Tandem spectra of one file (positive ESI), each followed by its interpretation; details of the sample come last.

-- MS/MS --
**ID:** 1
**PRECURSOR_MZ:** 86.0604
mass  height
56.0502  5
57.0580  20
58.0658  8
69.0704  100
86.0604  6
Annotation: Unassigned. tR 231 s.

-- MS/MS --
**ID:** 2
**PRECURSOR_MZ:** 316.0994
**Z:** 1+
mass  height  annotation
70.0656  3
83.0107  6  C2H4NaO2+
86.0968  32
113.0210  7  C3H6NaO3+
132.1018  5
148.0364  2  C6H7NNaO2+
175.0532  2
204.0311  3
208.0575  15  C8H11NNaO4+
226.0681  46  C8H13NNaO5+ (loss of C3H6O3)
244.0785  34  C8H15NNaO6+ (loss of C3H4O2)
289.1203  13
298.0904  11  C11H17NNaO7+ (loss of H2O)
316.0998  100  precursor
Annotation: C11H19NO8, [M+Na]+: N-Acetylmuramic Acid or an isomer (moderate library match). CC(=O)NC1C(O)OC(CO)C(O)C1OC(C)C(=O)O. Class: Organooxygen compounds. tR 231 s.

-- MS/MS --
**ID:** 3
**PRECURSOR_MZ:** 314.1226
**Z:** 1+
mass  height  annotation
57.0343  6  C3H5O+
73.0290  18  C3H5O2+
115.0387  4  C5H7O3+
119.0496  7  C8H7O+
123.0442  14  C7H7O2+
136.0756  56  C8H10NO+
147.0439  9  C9H7O2+
165.0544  100  C9H9O3+
182.0811  39  C9H12NO3+
Annotation: Ion C14H20NO7+, likely [M+H]+ of C14H19NO7; structure open. Confidence 0.95. tR 233 s.
Chance of each structure for C14H19NO7 [M+H]+: 7% O=C(O)C(Cc1ccc(O)cc1)NC1OC(CO)C(O)C1O (in silico); 5% O=C(O)C(Cc1ccc(O)cc1)NC1OCC(O)C(O)C1O (in silico); 3% O=C(O)C(Cc1ccc(O)cc1)NCC1(O)OCC(O)C1O (in silico); 85% none of these

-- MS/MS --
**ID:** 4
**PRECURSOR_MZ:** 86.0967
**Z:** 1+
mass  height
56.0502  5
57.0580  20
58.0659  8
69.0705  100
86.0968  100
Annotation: Unknown. tR 234 s.

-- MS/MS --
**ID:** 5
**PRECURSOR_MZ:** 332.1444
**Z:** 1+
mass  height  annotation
70.0658  14  C4H8N+
74.0605  10  C3H8NO+
86.0969  9  C5H12N+
116.0707  100  C5H10NO2+
129.0661  9  C5H9N2O2+
132.1022  9  C6H14NO2+
145.0970  6  C6H13N2O2+
171.0761  24  C7H11N2O3+
189.0869  20  C7H13N2O4+
217.0826  12  C8H13N2O5+
231.0973  7  C9H15N2O5+
276.8728  5
308.8997  8
Annotation: Ion C13H22N3O7+, likely [M+H]+ of C13H21N3O7; structure open. Confidence 0.96. tR 234 s.
Chance of each structure for C13H21N3O7 [M+H]+: 52% Glu-Ser-Pro, NC(CCC(=O)O)C(=O)NC(CO)C(=O)N1CCCC1C(=O)O; 48% none of these

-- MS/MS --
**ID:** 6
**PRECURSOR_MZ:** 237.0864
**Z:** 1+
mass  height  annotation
59.0499  5  C3H7O+
74.0241  6  C2H4NO2+
146.0598  100  C9H8NO+ (loss of C2H5NO3)
194.0962  24
Annotation: The ion is C11H13N2O4+. Confidence 0.99. tR 235 s.
Chance of each structure for C11H12N2O4 [M+H]+: 17% 3-(3-hydroxy-2-oxo-2,3-dihydro-1H-indol-3-yl)-alanine, NC(CC1(O)C(=O)Nc2ccccc21)C(=O)O; 6% O=C(O)C(Cc1c[nH]c2ccc(O)cc12)NO; 4% Formylkynurenine, NC(CC(=O)c1ccccc1NC=O)C(=O)O; 73% none of these

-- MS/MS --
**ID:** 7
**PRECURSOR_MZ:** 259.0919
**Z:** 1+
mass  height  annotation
70.0657  9  C4H8N+
84.0448  100  C4H6NO+
84.0812  62  C5H10N+
102.0552  8  C4H8NO2+
104.1072  7
113.0713  8  C5H9N2O+
130.0499  46  C5H8NO3+
130.0860  10  C6H12NO2+
148.0601  25  C5H10NO4+
195.0761  11  C9H11N2O3+ (loss of CH2O2 + H2O)
196.0968  21
205.0607  6  C10H9N2O3+ (loss of 3 H2O)
213.1232  7
241.0811  13  C10H13N2O5+ (loss of H2O)
Annotation: The ion is C10H15N2O6+. Confidence 1.00. tR 235 s.

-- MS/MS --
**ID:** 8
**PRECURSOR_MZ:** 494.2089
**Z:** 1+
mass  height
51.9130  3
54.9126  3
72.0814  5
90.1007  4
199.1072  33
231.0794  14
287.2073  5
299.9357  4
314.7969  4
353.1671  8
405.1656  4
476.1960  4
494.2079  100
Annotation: Unknown. tR 236 s.

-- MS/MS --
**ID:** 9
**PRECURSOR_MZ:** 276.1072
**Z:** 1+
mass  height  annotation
84.0448  7  C4H6NO+
98.0603  6  C5H8NO+
126.0549  31  C6H8NO2+
138.0548  100  C7H8NO2+
144.0653  24  C6H10NO3+
168.0652  17  C8H10NO3+
186.0759  7  C8H12NO4+ (loss of C3H6O3)
230.1383  5
Annotation: The ion is C11H18NO7+. Class: Organooxygen compounds. Confidence 1.00. tR 238 s.

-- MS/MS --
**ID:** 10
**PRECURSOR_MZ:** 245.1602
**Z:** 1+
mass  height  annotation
70.0657  7  C4H8N+
84.0812  5  C5H10N+
113.0348  10  C4H5N2O2+
115.0868  7  C5H11N2O+
116.0708  10  C5H10NO2+
157.0967  5  C7H13N2O2+ (loss of C3H8N2O)
158.0810  22  C7H12NO3+ (loss of C3H9N3)
175.1077  3  C7H15N2O3+ (loss of C3H6N2)
182.0810  12
185.0919  9  C8H13N2O3+ (loss of C2H8N2)
200.1039  4
203.1503  8  C8H19N4O2+ (loss of C2H2O)
228.1358  4
245.1607  100  precursor
Annotation: Ion C10H21N4O3+, likely [M+H]+ of C10H20N4O3; structure open. Class: Carboxylic acids and derivatives. Confidence 0.94. tR 238 s.
Chance of each structure for C10H20N4O3 [M+H]+: 10% CC(=O)NC(CCCNC(=N)N(C)C)C(=O)O (in silico); 4% CN=C(NC)NCCCC(NC(C)=O)C(=O)O (in silico); 86% none of these

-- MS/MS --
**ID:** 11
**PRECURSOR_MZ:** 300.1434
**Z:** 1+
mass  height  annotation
121.0648  48  C8H9O+
150.0910  11  C9H12NO+
162.0759  7  C6H12NO4+
264.1222  6  C14H18NO4+ (loss of 2 H2O)
282.1094  5
282.1333  100  C14H20NO5+ (loss of H2O)
Annotation: Ion C14H22NO6+, likely [M+H]+ of C14H21NO6; structure open. Confidence 0.97. tR 239 s.
Chance of each structure for C14H21NO6 [M+H]+: 6% Oc1ccc(CCNCC2(O)OCC(O)C(O)C2O)cc1 (in silico); 5% OCC1OC(O)(CNCCc2ccc(O)cc2)C(O)C1O (in silico); 89% none of these

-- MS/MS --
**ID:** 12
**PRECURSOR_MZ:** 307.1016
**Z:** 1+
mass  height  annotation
69.0339  16  C4H5O+
70.0406  20
85.0288  63  C4H5O2+
97.0286  37  C5H5O2+
99.0443  20  C5H7O2+
103.0390  83  C4H7O3+
109.0286  17  C6H5O2+
127.0389  100  C6H7O3+
145.0497  20  C6H9O4+
159.1127  22
169.0460  27
187.0591  21  C8H11O5+
220.0676  95
238.0782  85
Annotation: The ion is C12H19O9+. Confidence 1.00. tR 239 s.
Chance of each structure: 30% CC(O)(CC(=O)O)CC(=O)OCC1OC(O)C(O)C(O)C1O as [M+H-H2O]+; 4% OCC1=CC(O)C(O)C(OC2C(CO)OC(O)C(O)C2O)O1 as [M+H-H2O]+; 4% CC(=O)OCC1OC(OC2COC(=O)C2)C(O)C(O)C1O as [M+H]+ (in silico); 62% none of these

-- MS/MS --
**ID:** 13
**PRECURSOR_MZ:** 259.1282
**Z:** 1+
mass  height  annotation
70.0658  10  C4H8N+
84.0449  59  C4H6NO+
84.0812  100  C5H10N+
112.0506  15
130.0499  28  C5H8NO3+
130.0861  26  C6H12NO2+
146.0260  9
148.0604  16  C5H10NO4+
195.0757  11  C9H11N2O3+ (loss of C2H8O2)
195.1127  7  C10H15N2O2+ (loss of CH2O2 + H2O)
196.0967  43  C10H14NO3+ (loss of CH5NO2)
213.1231  14  C10H17N2O3+ (loss of CH2O2)
241.0816  9
259.1277  16  precursor
Annotation: Ion C11H19N2O5+, likely [M+H]+ of C11H18N2O5; structure open. Class: Carboxylic acids and derivatives. Confidence 0.80. tR 243 s.

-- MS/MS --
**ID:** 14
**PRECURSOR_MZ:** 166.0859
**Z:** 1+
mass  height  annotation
84.9601  4
108.0446  8  C6H6NO+ (loss of C3H6O)
120.0808  100  C8H10N+ (loss of CH2O2)
124.0473  5
138.0549  8  C7H8NO2+ (loss of C2H4)
166.0862  22  precursor
Annotation: Ion C9H12NO2+, likely [M+H]+ of C9H11NO2; structure open. Confidence 0.96. tR 244 s.
Chance of each structure for C9H11NO2 [M+H]+: 49% Phenylalanine, NC(Cc1ccccc1)C(=O)O; 51% none of these

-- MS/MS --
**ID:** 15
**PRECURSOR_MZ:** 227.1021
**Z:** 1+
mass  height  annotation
69.0705  9  C5H9+
81.0703  4  C6H9+
83.0861  7  C6H11+
84.0812  22  C5H10N+
86.0605  15  C4H8NO+
95.0858  6  C7H11+
97.1015  7  C7H13+
121.1014  5  C9H13+
167.0702  12  C9H11O3+ (loss of CH4N2O)
181.9506  9
185.0920  47  C8H13N2O3+ (loss of C2H2O)
209.0945  5
209.1285  6
227.1024  100  precursor
Annotation: Ion formula probably C10H15N2O4+. Confidence 0.69. tR 245 s.

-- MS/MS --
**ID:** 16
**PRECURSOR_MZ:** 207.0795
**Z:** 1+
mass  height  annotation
90.0553  19  C3H8NO2+
95.0855  11
104.0530  34  C4H10NS+
113.0711  69  C5H9N2O+ (loss of C2H6O2S)
125.0022  8
133.0317  27  C5H9O2S+ (loss of C2H6N2O)
150.0582  100  C5H12NO2S+ (loss of C2H3NO)
159.0762  45  C6H11N2O3+ (loss of CH4S)
161.0735  13  C6H13N2OS+ (loss of CH2O2)
179.0491  12
184.9696  11
188.0916  15
189.0937  8
189.1637  10
Annotation: Tentative: Glycyl-dl-methionine (C7H14N2O3S, [M+H]+), CSCCC(NC(=O)CN)C(=O)O, or a close isomer. Belongs to Carboxylic acids and derivatives. tR 246 s.

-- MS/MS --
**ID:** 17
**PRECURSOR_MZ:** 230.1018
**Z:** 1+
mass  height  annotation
60.0815  21  C3H10N+
70.0656  25  C4H8N+
86.0604  88  C4H8NO+
86.0968  16  C5H12N+
97.0287  22  C5H5O2+
98.0603  87  C5H8NO+
109.0284  10  C6H5O2+
142.0863  50  C7H12NO2+ (loss of C3H4O3)
143.0894  11
170.0810  6  C8H12NO3+ (loss of C2H4O2)
182.0811  49  C9H12NO3+ (loss of CH4O2)
194.0809  100  C10H12NO3+ (loss of 2 H2O)
212.0913  49  C10H14NO4+ (loss of H2O)
230.0996  20  precursor
Annotation: Ion formula probably C10H16NO5+. Confidence 0.74. tR 246 s.

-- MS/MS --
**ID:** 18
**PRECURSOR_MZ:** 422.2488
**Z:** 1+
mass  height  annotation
82.0654  11  C5H8N+
84.0812  34  C5H10N+
179.1177  6  C10H15N2O+
195.1490  14  C11H19N2O+
225.1230  11  C11H17N2O3+
241.1542  100  C12H21N2O3+
243.1703  14  C12H23N2O3+
260.1964  12  C12H26N3O3+
321.1798  7  C17H25N2O4+
338.2067  93  C17H28N3O4+ (loss of CH8O4)
368.2177  16  C18H30N3O5+ (loss of 3 H2O)
386.2274  9  C18H32N3O6+ (loss of 2 H2O)
404.2375  6
422.2479  8  precursor
Annotation: Ion C18H36N3O8+, likely [M+H]+ of C18H35N3O8; structure open. Class: Carboxylic acids and derivatives. Confidence 0.94. tR 247 s.

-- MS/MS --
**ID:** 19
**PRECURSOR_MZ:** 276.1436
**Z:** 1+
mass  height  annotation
84.0448  7  C4H6NO+
86.0968  5  C5H12N+
98.0603  7  C5H8NO+
126.0549  28  C6H8NO2+
138.0548  100  C7H8NO2+
144.0653  24  C6H10NO3+
168.0653  17
186.0758  7  C8H12NO4+ (loss of C4H10O2)
230.1383  10  C11H20NO4+ (loss of CH2O2)
258.1331  7  C12H20NO5+ (loss of H2O)
Annotation: The ion is C12H22NO6+. Confidence 1.00. tR 247 s.

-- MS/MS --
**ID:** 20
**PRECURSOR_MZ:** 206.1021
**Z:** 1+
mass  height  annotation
72.0451  14  C3H6NO+
89.0603  13  C4H9O2+
90.0553  99  C3H8NO2+
113.0710  16
116.0343  19  C4H6NO3+ (loss of C4H10O2)
128.0704  14  C6H10NO2+ (loss of C2H6O3)
146.0811  16  C6H12NO3+ (loss of C2H4O2)
149.0231  21
150.0584  19
152.0705  37  C8H10NO2+ (loss of 3 H2O)
160.0968  22  C7H14NO3+ (loss of CH2O2)
170.0809  29  C8H12NO3+ (loss of 2 H2O)
188.0915  100  C8H14NO4+ (loss of H2O)
206.1020  34  precursor
Annotation: Ion C8H16NO5+, likely [M+H]+ of C8H15NO5; structure open. Class: Carboxylic acids and derivatives. Confidence 0.95. tR 248 s.
Chance of each structure for C8H15NO5 [M+H]+: 12% 3-[(2,3-dihydroxy-3-methylbutanoyl)amino]propanoic acid, CC(C)(O)C(O)C(=O)NCCC(=O)O; 5% 3-[(2,4-dihydroxy-3-methylbutanoyl)amino]propanoic acid, CC(CO)C(O)C(=O)NCCC(=O)O; 83% none of these

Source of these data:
Species: Mus musculus
Treatment: high-fat diet
Title: The effect of Hyperoside in High-fat Fed mus on Metabolism
Tags: hyperin, intestinal flora, transcriptomics, metabolomics
